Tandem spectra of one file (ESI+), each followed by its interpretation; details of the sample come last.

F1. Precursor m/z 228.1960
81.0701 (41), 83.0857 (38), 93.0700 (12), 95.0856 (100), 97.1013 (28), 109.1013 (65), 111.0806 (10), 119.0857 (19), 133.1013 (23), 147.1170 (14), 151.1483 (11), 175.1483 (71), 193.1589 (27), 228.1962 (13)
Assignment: Composition C13H26NO2+; not identified further. Likely class: Fatty Acyls. Retention 503 s.
Assigned peaks: m/z 81.0701 C6H9+; m/z 83.0857 C6H11+; m/z 93.0700 C7H9+; m/z 95.0856 C7H11+; m/z 97.1013 C7H13+; m/z 109.1013 C8H13+; m/z 111.0806 C7H11O+; m/z 119.0857 C9H11+; m/z 133.1013 C10H13+ (C3H13NO2 lost); m/z 147.1170 C11H15+ (C2H11NO2 lost); m/z 151.1483 C11H19+ (C2H7NO2 lost); m/z 175.1483 C13H19+ (2 H2O + NH3 lost); m/z 193.1589 C13H21O+ (H2O + NH3 lost); m/z 228.1962 precursor

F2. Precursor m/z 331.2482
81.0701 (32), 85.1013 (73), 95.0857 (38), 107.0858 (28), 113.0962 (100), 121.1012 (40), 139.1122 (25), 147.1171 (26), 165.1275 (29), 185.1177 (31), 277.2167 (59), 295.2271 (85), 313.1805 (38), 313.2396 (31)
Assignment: Ion C18H35O5+, likely [M+H]+ of C18H34O5; structure open. Retention 504 s.
Assigned peaks: m/z 81.0701 C6H9+; m/z 85.1013 C6H13+; m/z 95.0857 C7H11+; m/z 107.0858 C8H11+; m/z 113.0962 C7H13O+; m/z 121.1012 C9H13+; m/z 139.1122 C9H15O+; m/z 147.1171 C11H15+; m/z 165.1275 C11H17O+; m/z 185.1177 C10H17O3+; m/z 277.2167 C18H29O2+ (3 H2O lost); m/z 295.2271 C18H31O3+ (2 H2O lost)

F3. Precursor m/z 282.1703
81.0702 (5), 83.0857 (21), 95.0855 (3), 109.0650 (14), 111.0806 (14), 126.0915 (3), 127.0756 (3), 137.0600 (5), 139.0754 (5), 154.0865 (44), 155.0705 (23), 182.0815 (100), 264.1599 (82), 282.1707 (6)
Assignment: Ion C15H24NO4+, likely [M+H]+ of C15H23NO4; structure open. Retention 504 s.
Assigned peaks: m/z 81.0702 C6H9+; m/z 83.0857 C6H11+; m/z 109.0650 C7H9O+; m/z 111.0806 C7H11O+; m/z 137.0600 C8H9O2+; m/z 139.0754 C8H11O2+; m/z 154.0865 C8H12NO2+; m/z 155.0705 C8H11O3+; m/z 182.0815 C9H12NO3+; m/z 264.1599 C15H22NO3+ (H2O lost); m/z 282.1707 precursor

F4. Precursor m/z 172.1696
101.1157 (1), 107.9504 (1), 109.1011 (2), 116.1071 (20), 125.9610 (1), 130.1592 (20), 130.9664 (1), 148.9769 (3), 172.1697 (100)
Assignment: Ion C10H22NO+, likely [M+H]+ of C10H21NO; structure open. Likely class: Carboxylic acids and derivatives. Retention 511 s.
Candidates for C10H21NO [M+H]+, with the chance of each: N,N-Dibutylacetamide, CCCCN(CCCC)C(C)=O 0.17; not listed 0.83
Assigned peaks: m/z 109.1011 C8H13+ (C2H9NO lost); m/z 116.1071 C6H14NO+ (C4H8 lost); m/z 130.1592 C8H20N+ (C2H2O lost); m/z 172.1697 precursor

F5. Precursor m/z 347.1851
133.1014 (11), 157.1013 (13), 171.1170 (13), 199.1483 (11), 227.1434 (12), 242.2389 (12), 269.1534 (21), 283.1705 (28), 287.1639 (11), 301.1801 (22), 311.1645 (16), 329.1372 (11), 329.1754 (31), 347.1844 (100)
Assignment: Composition C20H27O5+; not identified further. Retention 514 s.
Assigned peaks: m/z 133.1014 C10H13+; m/z 157.1013 C12H13+; m/z 171.1170 C13H15+; m/z 199.1483 C15H19+; m/z 227.1434 C16H19O+; m/z 269.1534 C18H21O2+ (C2H6O3 lost); m/z 287.1639 C18H23O3+ (C2H4O2 lost); m/z 301.1801 C19H25O3+ (CH2O2 lost); m/z 311.1645 C20H23O3+ (2 H2O lost); m/z 329.1754 C20H25O4+ (H2O lost); m/z 347.1844 precursor

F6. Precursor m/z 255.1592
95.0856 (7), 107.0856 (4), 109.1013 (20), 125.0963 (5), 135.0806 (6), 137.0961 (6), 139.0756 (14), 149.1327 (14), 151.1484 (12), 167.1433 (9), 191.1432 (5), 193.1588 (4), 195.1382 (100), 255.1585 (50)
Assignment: Composition C14H23O4+; not identified further. Retention 515 s.
Assigned peaks: m/z 95.0856 C7H11+; m/z 107.0856 C8H11+; m/z 109.1013 C8H13+; m/z 125.0963 C8H13O+; m/z 135.0806 C9H11O+; m/z 137.0961 C9H13O+; m/z 139.0756 C8H11O2+; m/z 149.1327 C11H17+; m/z 151.1484 C11H19+; m/z 167.1433 C11H19O+ (C3H4O3 lost); m/z 191.1432 C13H19O+ (CH2O2 + H2O lost); m/z 193.1588 C13H21O+ (CH2O3 lost); m/z 195.1382 C12H19O2+ (C2H4O2 lost); m/z 255.1585 precursor

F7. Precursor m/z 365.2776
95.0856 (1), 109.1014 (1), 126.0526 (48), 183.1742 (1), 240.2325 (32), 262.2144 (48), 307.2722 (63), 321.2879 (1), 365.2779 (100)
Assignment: Lauramidopropyl betaine, CCCCCCCCCCCC(=O)NCCC[N+](C)(C)CC(=O)[O-] or a close isomer (C19H38N2O3, [M+Na]+). Likely class: Carboxylic acids and derivatives. Retention 515 s.
Candidates for C19H38N2O3 [M+Na]+, with the chance of each: Lauramidopropyl betaine, CCCCCCCCCCCC(=O)NCCC[N+](C)(C)CC(=O)[O-] 0.94; not listed 0.06
Assigned peaks: m/z 126.0526 C4H9NNaO2+; m/z 240.2325 C15H30NO+; m/z 262.2144 C15H29NNaO+; m/z 307.2722 C17H36N2NaO+ (C2H2O2 lost); m/z 365.2779 precursor

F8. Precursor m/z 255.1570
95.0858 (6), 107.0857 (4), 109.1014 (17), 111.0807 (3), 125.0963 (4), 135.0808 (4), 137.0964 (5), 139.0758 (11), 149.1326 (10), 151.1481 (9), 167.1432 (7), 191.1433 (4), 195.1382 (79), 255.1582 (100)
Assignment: Tentative composition C12H24NaO4+. Retention 516 s.
Assigned peaks: m/z 95.0858 C7H11+; m/z 107.0857 C8H11+; m/z 109.1014 C8H13+; m/z 125.0963 C8H13O+; m/z 135.0808 C9H11O+; m/z 137.0964 C9H13O+; m/z 139.0758 C8H11O2+; m/z 149.1326 C11H17+; m/z 151.1481 C11H19+; m/z 167.1432 C11H19O+ (CH5NaO3 lost); m/z 195.1382 C12H19O2+ (H5NaO2 lost); m/z 255.1582 precursor

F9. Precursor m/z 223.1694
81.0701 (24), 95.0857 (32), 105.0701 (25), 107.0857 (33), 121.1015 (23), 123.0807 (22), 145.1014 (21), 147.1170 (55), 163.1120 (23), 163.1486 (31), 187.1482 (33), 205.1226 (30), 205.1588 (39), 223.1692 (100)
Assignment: Composition C14H23O2+; not identified further. Retention 518 s.
Assigned peaks: m/z 81.0701 C6H9+; m/z 95.0857 C7H11+; m/z 105.0701 C8H9+; m/z 107.0857 C8H11+; m/z 121.1015 C9H13+; m/z 123.0807 C8H11O+; m/z 145.1014 C11H13+ (C3H10O2 lost); m/z 147.1170 C11H15+ (C3H8O2 lost); m/z 163.1120 C11H15O+ (C3H8O lost); m/z 163.1486 C12H19+ (C2H4O2 lost); m/z 187.1482 C14H19+ (2 H2O lost); m/z 205.1588 C14H21O+ (H2O lost); m/z 223.1692 precursor

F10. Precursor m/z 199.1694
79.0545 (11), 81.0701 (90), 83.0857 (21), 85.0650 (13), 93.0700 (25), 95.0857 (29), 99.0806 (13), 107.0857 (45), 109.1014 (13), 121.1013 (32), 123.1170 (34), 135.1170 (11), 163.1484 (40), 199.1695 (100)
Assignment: Composition C12H23O2+; not identified further. Retention 524 s.
Assigned peaks: m/z 79.0545 C6H7+; m/z 81.0701 C6H9+; m/z 83.0857 C6H11+; m/z 85.0650 C5H9O+; m/z 93.0700 C7H9+; m/z 95.0857 C7H11+; m/z 99.0806 C6H11O+; m/z 107.0857 C8H11+ (C4H12O2 lost); m/z 109.1014 C8H13+ (C4H10O2 lost); m/z 121.1013 C9H13+ (C3H10O2 lost); m/z 123.1170 C9H15+ (C3H8O2 lost); m/z 135.1170 C10H15+ (C2H8O2 lost); m/z 163.1484 C12H19+ (2 H2O lost); m/z 199.1695 precursor

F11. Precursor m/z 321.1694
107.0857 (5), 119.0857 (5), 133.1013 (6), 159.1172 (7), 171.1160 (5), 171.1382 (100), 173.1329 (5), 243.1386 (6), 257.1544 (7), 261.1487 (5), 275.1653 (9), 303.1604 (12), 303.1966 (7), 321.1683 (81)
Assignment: Ion C18H25O5+, likely [M+H]+ of C18H24O5; structure open. Retention 526 s.
Assigned peaks: m/z 107.0857 C8H11+; m/z 119.0857 C9H11+; m/z 133.1013 C10H13+; m/z 159.1172 C12H15+; m/z 171.1160 C13H15+; m/z 171.1382 C10H19O2+; m/z 173.1329 C13H17+; m/z 243.1386 C16H19O2+ (C2H6O3 lost); m/z 257.1544 C17H21O2+ (CH2O2 + H2O lost); m/z 261.1487 C16H21O3+ (C2H4O2 lost); m/z 275.1653 C17H23O3+ (CH2O2 lost); m/z 303.1604 C18H23O4+ (H2O lost); m/z 321.1683 precursor

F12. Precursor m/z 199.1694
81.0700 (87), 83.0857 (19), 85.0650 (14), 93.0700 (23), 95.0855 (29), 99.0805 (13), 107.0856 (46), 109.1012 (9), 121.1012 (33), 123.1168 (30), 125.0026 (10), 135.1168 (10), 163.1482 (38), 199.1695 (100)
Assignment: Composition C12H23O2+; not identified further. Retention 529 s.
Assigned peaks: m/z 81.0700 C6H9+; m/z 83.0857 C6H11+; m/z 85.0650 C5H9O+; m/z 93.0700 C7H9+; m/z 95.0855 C7H11+; m/z 99.0805 C6H11O+; m/z 107.0856 C8H11+ (C4H12O2 lost); m/z 109.1012 C8H13+ (C4H10O2 lost); m/z 121.1012 C9H13+ (C3H10O2 lost); m/z 123.1168 C9H15+ (C3H8O2 lost); m/z 135.1168 C10H15+ (C2H8O2 lost); m/z 163.1482 C12H19+ (2 H2O lost); m/z 199.1695 precursor

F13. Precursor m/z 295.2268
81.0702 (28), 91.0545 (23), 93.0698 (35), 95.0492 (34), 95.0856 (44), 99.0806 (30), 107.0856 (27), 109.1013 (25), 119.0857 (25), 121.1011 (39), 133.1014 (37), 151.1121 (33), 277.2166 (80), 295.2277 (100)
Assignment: Composition C18H31O3+; not identified further. Retention 530 s.
Assigned peaks: m/z 81.0702 C6H9+; m/z 91.0545 C7H7+; m/z 93.0698 C7H9+; m/z 95.0492 C6H7O+; m/z 95.0856 C7H11+; m/z 99.0806 C6H11O+; m/z 107.0856 C8H11+; m/z 109.1013 C8H13+; m/z 119.0857 C9H11+; m/z 121.1011 C9H13+; m/z 133.1014 C10H13+; m/z 151.1121 C10H15O+; m/z 277.2166 C18H29O2+ (H2O lost); m/z 295.2277 precursor

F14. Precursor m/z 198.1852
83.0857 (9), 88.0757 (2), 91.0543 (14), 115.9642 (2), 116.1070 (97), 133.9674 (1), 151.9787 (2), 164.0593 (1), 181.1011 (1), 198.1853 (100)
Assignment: Ion C12H24NO+, likely [M+H]+ of C12H23NO; structure open. Retention 543 s.
Candidates for C12H23NO [M+H]+, with the chance of each: N-cyclohexylhexanamide, CCCCCC(=O)NC1CCCCC1 0.23; not listed 0.77
Assigned peaks: m/z 83.0857 C6H11+; m/z 91.0543 C7H7+; m/z 116.1070 C6H14NO+ (C6H10 lost); m/z 198.1853 precursor

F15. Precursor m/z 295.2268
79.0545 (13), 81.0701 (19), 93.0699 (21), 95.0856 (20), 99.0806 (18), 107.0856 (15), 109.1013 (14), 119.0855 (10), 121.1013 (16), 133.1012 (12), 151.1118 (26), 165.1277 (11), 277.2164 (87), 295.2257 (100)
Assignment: Composition C18H31O3+; not identified further. Retention 545 s.
Assigned peaks: m/z 79.0545 C6H7+; m/z 81.0701 C6H9+; m/z 93.0699 C7H9+; m/z 95.0856 C7H11+; m/z 99.0806 C6H11O+; m/z 107.0856 C8H11+; m/z 109.1013 C8H13+; m/z 119.0855 C9H11+; m/z 121.1013 C9H13+; m/z 133.1012 C10H13+; m/z 151.1118 C10H15O+; m/z 165.1277 C11H17O+; m/z 277.2164 C18H29O2+ (H2O lost); m/z 295.2257 precursor

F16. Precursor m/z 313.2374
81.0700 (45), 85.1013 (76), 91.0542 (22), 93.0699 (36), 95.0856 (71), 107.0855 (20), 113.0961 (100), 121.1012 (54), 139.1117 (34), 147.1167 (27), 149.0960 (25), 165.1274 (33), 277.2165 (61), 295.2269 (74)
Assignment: Composition C18H33O4+; not identified further. Retention 547 s.
Assigned peaks: m/z 81.0700 C6H9+; m/z 85.1013 C6H13+; m/z 91.0542 C7H7+; m/z 93.0699 C7H9+; m/z 95.0856 C7H11+; m/z 107.0855 C8H11+; m/z 113.0961 C7H13O+; m/z 121.1012 C9H13+; m/z 139.1117 C9H15O+; m/z 147.1167 C11H15+; m/z 149.0960 C10H13O+; m/z 165.1274 C11H17O+; m/z 277.2165 C18H29O2+ (2 H2O lost); m/z 295.2269 C18H31O3+ (H2O lost)

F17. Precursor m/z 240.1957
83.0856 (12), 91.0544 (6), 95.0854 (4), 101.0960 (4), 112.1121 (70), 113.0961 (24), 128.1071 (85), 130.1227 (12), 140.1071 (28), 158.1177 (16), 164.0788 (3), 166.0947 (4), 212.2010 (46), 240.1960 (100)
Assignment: Composition C14H26NO2+; not identified further. Retention 553 s.
Assigned peaks: m/z 83.0856 C6H11+; m/z 91.0544 C7H7+; m/z 95.0854 C7H11+; m/z 101.0960 C6H13O+; m/z 112.1121 C7H14N+; m/z 113.0961 C7H13O+; m/z 128.1071 C7H14NO+; m/z 130.1227 C7H16NO+; m/z 140.1071 C8H14NO+; m/z 158.1177 C8H16NO2+ (C6H10 lost); m/z 212.2010 C13H26NO+ (CO lost); m/z 240.1960 precursor

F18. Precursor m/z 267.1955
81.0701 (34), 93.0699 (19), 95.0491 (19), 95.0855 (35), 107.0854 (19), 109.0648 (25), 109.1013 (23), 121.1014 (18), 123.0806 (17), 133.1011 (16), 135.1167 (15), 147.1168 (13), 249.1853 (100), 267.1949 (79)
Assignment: Composition C16H27O3+; not identified further. Retention 554 s.
Assigned peaks: m/z 81.0701 C6H9+; m/z 93.0699 C7H9+; m/z 95.0491 C6H7O+; m/z 95.0855 C7H11+; m/z 107.0854 C8H11+; m/z 109.0648 C7H9O+; m/z 109.1013 C8H13+; m/z 121.1014 C9H13+; m/z 123.0806 C8H11O+; m/z 133.1011 C10H13+; m/z 135.1167 C10H15+; m/z 147.1168 C11H15+; m/z 249.1853 C16H25O2+ (H2O lost); m/z 267.1949 precursor

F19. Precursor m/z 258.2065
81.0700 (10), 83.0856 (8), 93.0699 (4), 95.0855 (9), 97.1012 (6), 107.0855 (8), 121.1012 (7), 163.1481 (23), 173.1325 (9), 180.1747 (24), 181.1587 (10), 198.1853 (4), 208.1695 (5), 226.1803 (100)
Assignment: Composition C14H28NO3+; not identified further. Likely class: Fatty Acyls. Retention 555 s.
Assigned peaks: m/z 81.0700 C6H9+; m/z 83.0856 C6H11+; m/z 93.0699 C7H9+; m/z 95.0855 C7H11+; m/z 97.1012 C7H13+; m/z 107.0855 C8H11+; m/z 121.1012 C9H13+; m/z 163.1481 C12H19+ (C2H9NO3 lost); m/z 173.1325 C13H17+ (CH11NO3 lost); m/z 180.1747 C12H22N+ (C2H6O3 lost); m/z 181.1587 C12H21O+ (C2H7NO2 lost); m/z 198.1853 C12H24NO+ (C2H4O2 lost); m/z 208.1695 C13H22NO+ (CH6O2 lost); m/z 226.1803 C13H24NO2+ (CH4O lost)

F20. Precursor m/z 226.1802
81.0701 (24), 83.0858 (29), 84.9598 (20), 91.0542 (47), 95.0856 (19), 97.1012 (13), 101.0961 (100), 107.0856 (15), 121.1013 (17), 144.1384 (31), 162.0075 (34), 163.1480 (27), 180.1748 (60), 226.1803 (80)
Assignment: Composition C13H24NO2+; not identified further. Retention 556 s.
Assigned peaks: m/z 81.0701 C6H9+; m/z 83.0858 C6H11+; m/z 91.0542 C7H7+; m/z 95.0856 C7H11+; m/z 97.1012 C7H13+; m/z 101.0961 C6H13O+; m/z 107.0856 C8H11+; m/z 121.1013 C9H13+; m/z 144.1384 C8H18NO+ (C5H6O lost); m/z 163.1480 C12H19+ (CH5NO2 lost); m/z 180.1748 C12H22N+ (CH2O2 lost); m/z 226.1803 precursor

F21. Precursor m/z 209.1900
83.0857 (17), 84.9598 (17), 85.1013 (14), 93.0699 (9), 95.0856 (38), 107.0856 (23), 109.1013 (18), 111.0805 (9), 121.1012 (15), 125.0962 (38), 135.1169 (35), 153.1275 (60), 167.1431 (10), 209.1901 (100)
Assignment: Composition C14H25O+; not identified further. Retention 567 s.
Assigned peaks: m/z 83.0857 C6H11+; m/z 85.1013 C6H13+; m/z 93.0699 C7H9+; m/z 95.0856 C7H11+; m/z 107.0856 C8H11+; m/z 109.1013 C8H13+; m/z 111.0805 C7H11O+ (C7H14 lost); m/z 121.1012 C9H13+ (C5H12O lost); m/z 125.0962 C8H13O+ (C6H12 lost); m/z 135.1169 C10H15+ (C4H10O lost); m/z 153.1275 C10H17O+ (C4H8 lost); m/z 167.1431 C11H19O+ (C3H6 lost); m/z 209.1901 precursor

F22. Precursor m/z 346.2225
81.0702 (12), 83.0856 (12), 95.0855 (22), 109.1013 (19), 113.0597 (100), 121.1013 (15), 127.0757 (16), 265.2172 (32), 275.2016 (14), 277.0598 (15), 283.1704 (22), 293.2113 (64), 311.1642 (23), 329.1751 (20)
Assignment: Composition C17H32NO6+; not identified further. Another ion of the same compound would help confirm this. Retention 570 s.
Assigned peaks: m/z 81.0702 C6H9+; m/z 83.0856 C6H11+; m/z 95.0855 C7H11+; m/z 109.1013 C8H13+; m/z 113.0597 C6H9O2+; m/z 121.1013 C9H13+; m/z 127.0757 C7H11O2+

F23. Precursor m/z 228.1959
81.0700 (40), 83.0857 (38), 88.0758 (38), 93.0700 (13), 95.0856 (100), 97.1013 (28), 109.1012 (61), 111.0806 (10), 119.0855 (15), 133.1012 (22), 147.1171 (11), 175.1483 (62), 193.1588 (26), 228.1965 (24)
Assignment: Composition C13H26NO2+; not identified further. Likely class: Fatty Acyls. Retention 570 s.
Assigned peaks: m/z 81.0700 C6H9+; m/z 83.0857 C6H11+; m/z 88.0758 C4H10NO+; m/z 93.0700 C7H9+; m/z 95.0856 C7H11+; m/z 97.1013 C7H13+; m/z 109.1012 C8H13+; m/z 111.0806 C7H11O+; m/z 119.0855 C9H11+; m/z 133.1012 C10H13+ (C3H13NO2 lost); m/z 147.1171 C11H15+ (C2H11NO2 lost); m/z 175.1483 C13H19+ (2 H2O + NH3 lost); m/z 193.1588 C13H21O+ (H2O + NH3 lost); m/z 228.1965 precursor

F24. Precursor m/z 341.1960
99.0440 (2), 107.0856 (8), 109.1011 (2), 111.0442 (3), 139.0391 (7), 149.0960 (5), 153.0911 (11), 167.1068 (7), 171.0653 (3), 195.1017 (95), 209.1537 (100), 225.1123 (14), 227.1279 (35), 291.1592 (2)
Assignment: Composition C18H29O6+; not identified further. Retention 573 s.
Assigned peaks: m/z 107.0856 C8H11+; m/z 139.0391 C7H7O3+; m/z 149.0960 C10H13O+; m/z 153.0911 C9H13O2+; m/z 167.1068 C10H15O2+; m/z 195.1017 C11H15O3+; m/z 209.1537 C13H21O2+; m/z 225.1123 C12H17O4+; m/z 227.1279 C12H19O4+

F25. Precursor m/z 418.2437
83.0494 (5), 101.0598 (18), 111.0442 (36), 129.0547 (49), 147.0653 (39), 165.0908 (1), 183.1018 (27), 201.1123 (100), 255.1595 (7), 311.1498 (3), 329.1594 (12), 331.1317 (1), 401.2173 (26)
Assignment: [M+NH4]+ of C20H32O8. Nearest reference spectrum (AA-BD)2 cylic, C1CCCC(=O)OCCCCOC(=O)CCCCC(=O)OCCCCOC1=O; the fit is partial, so an isomer is as likely. Retention 575 s.
Assigned peaks: m/z 83.0494 C5H7O+; m/z 101.0598 C5H9O2+; m/z 111.0442 C6H7O2+; m/z 129.0547 C6H9O3+; m/z 147.0653 C6H11O4+; m/z 183.1018 C10H15O3+; m/z 201.1123 C10H17O4+; m/z 255.1595 C14H23O4+; m/z 401.2173 C20H33O8+ (NH3 lost)

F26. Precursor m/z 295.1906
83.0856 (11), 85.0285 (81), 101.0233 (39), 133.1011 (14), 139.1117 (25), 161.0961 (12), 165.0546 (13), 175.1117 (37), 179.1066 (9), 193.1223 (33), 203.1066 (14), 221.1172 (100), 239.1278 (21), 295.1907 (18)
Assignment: Ion C17H27O4+, likely [M+H]+ of C17H26O4; structure open. Retention 578 s.
Assigned peaks: m/z 83.0856 C6H11+; m/z 85.0285 C4H5O2+; m/z 101.0233 C4H5O3+; m/z 133.1011 C10H13+; m/z 139.1117 C9H15O+; m/z 161.0961 C11H13O+; m/z 165.0546 C9H9O3+; m/z 175.1117 C12H15O+; m/z 179.1066 C11H15O2+; m/z 193.1223 C12H17O2+; m/z 221.1172 C13H17O3+ (C4H10O lost); m/z 239.1278 C13H19O4+ (C4H8 lost); m/z 295.1907 precursor

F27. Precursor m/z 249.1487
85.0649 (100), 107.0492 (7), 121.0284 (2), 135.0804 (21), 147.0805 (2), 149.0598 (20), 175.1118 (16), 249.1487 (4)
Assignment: Composition C15H21O3+; not identified further. Retention 589 s.
Assigned peaks: m/z 85.0649 C5H9O+; m/z 107.0492 C7H7O+; m/z 135.0804 C9H11O+; m/z 149.0598 C9H9O2+; m/z 175.1118 C12H15O+ (C3H6O2 lost); m/z 249.1487 precursor

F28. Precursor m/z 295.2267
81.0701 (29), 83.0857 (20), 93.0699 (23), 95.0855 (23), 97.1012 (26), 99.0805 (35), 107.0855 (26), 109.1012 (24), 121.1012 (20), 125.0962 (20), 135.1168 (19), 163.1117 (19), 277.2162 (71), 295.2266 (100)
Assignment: Composition C18H31O3+; not identified further. Retention 594 s.
Assigned peaks: m/z 81.0701 C6H9+; m/z 83.0857 C6H11+; m/z 93.0699 C7H9+; m/z 95.0855 C7H11+; m/z 97.1012 C7H13+; m/z 99.0805 C6H11O+; m/z 107.0855 C8H11+; m/z 109.1012 C8H13+; m/z 121.1012 C9H13+; m/z 125.0962 C8H13O+; m/z 135.1168 C10H15+; m/z 163.1117 C11H15O+; m/z 277.2162 C18H29O2+ (H2O lost); m/z 295.2266 precursor

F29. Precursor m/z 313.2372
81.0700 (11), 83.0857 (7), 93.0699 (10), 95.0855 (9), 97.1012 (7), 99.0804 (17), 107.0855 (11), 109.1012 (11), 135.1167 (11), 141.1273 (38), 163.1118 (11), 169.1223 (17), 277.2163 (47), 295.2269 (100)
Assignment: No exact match. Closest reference: FA 18:2;O ([M+H]+ 297.2424), shifted by +15.9949 (+O). That gives C18H32O4 ([M+H]+). Suggests an extra oxygen (hydroxylated or oxidized form). The formula is firmer than the structure. Retention 594 s.
Assigned peaks: m/z 81.0700 C6H9+; m/z 83.0857 C6H11+; m/z 93.0699 C7H9+; m/z 95.0855 C7H11+; m/z 97.1012 C7H13+; m/z 99.0804 C6H11O+; m/z 107.0855 C8H11+; m/z 109.1012 C8H13+; m/z 135.1167 C10H15+; m/z 163.1118 C11H15O+; m/z 169.1223 C10H17O2+; m/z 277.2163 C18H29O2+ (2 H2O lost); m/z 295.2269 C18H31O3+ (H2O lost)

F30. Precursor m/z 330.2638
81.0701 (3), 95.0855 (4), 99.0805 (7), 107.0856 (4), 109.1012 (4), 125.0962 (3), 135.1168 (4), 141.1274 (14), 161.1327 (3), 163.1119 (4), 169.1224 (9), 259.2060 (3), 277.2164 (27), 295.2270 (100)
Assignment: Composition C18H36NO4+; not identified further. Retention 595 s.
Assigned peaks: m/z 99.0805 C6H11O+; m/z 135.1168 C10H15+; m/z 141.1274 C9H17O+; m/z 163.1119 C11H15O+; m/z 169.1224 C10H17O2+; m/z 277.2164 C18H29O2+ (2 H2O + NH3 lost); m/z 295.2270 C18H31O3+ (H2O + NH3 lost)

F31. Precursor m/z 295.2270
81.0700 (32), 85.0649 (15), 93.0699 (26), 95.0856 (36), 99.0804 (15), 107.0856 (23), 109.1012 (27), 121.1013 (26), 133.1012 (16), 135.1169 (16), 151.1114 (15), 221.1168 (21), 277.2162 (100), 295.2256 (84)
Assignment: Composition C18H31O3+; not identified further. Retention 600 s.
Assigned peaks: m/z 81.0700 C6H9+; m/z 85.0649 C5H9O+; m/z 93.0699 C7H9+; m/z 95.0856 C7H11+; m/z 99.0804 C6H11O+; m/z 107.0856 C8H11+; m/z 109.1012 C8H13+; m/z 121.1013 C9H13+; m/z 133.1012 C10H13+; m/z 135.1169 C10H15+; m/z 151.1114 C10H15O+; m/z 277.2162 C18H29O2+ (H2O lost); m/z 295.2256 precursor

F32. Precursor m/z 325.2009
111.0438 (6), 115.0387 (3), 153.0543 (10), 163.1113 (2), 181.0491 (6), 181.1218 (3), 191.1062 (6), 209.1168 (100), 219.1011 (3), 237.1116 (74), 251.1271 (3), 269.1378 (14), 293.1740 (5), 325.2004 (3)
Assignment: Tentative composition C18H29O5+. Retention 607 s.
Assigned peaks: m/z 111.0438 C6H7O2+; m/z 153.0543 C8H9O3+; m/z 181.0491 C9H9O4+; m/z 191.1062 C12H15O2+; m/z 209.1168 C12H17O3+; m/z 237.1116 C13H17O4+ (C5H12O lost); m/z 269.1378 C14H21O5+ (C4H8 lost); m/z 293.1740 C17H25O4+ (CH4O lost); m/z 325.2004 precursor

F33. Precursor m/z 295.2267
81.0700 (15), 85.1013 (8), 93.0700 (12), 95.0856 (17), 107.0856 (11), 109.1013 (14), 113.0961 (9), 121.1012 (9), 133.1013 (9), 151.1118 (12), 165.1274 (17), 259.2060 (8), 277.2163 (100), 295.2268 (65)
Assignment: Composition C18H31O3+; not identified further. Retention 607 s.
Assigned peaks: m/z 81.0700 C6H9+; m/z 85.1013 C6H13+; m/z 93.0700 C7H9+; m/z 95.0856 C7H11+; m/z 107.0856 C8H11+; m/z 109.1013 C8H13+; m/z 113.0961 C7H13O+; m/z 121.1012 C9H13+; m/z 133.1013 C10H13+; m/z 151.1118 C10H15O+; m/z 165.1274 C11H17O+; m/z 259.2060 C18H27O+ (2 H2O lost); m/z 277.2163 C18H29O2+ (H2O lost); m/z 295.2268 precursor

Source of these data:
Source given for the study: environmental samples
Instrument: Q Exactive
Study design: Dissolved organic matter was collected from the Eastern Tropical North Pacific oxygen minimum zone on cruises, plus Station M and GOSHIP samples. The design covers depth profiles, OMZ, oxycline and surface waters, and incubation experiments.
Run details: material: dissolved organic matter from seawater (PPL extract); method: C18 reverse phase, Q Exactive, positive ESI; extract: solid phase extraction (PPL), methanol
Study: Lab ETNP 2017 and 2018
Tags: DOM, marine metabolomes
Accession: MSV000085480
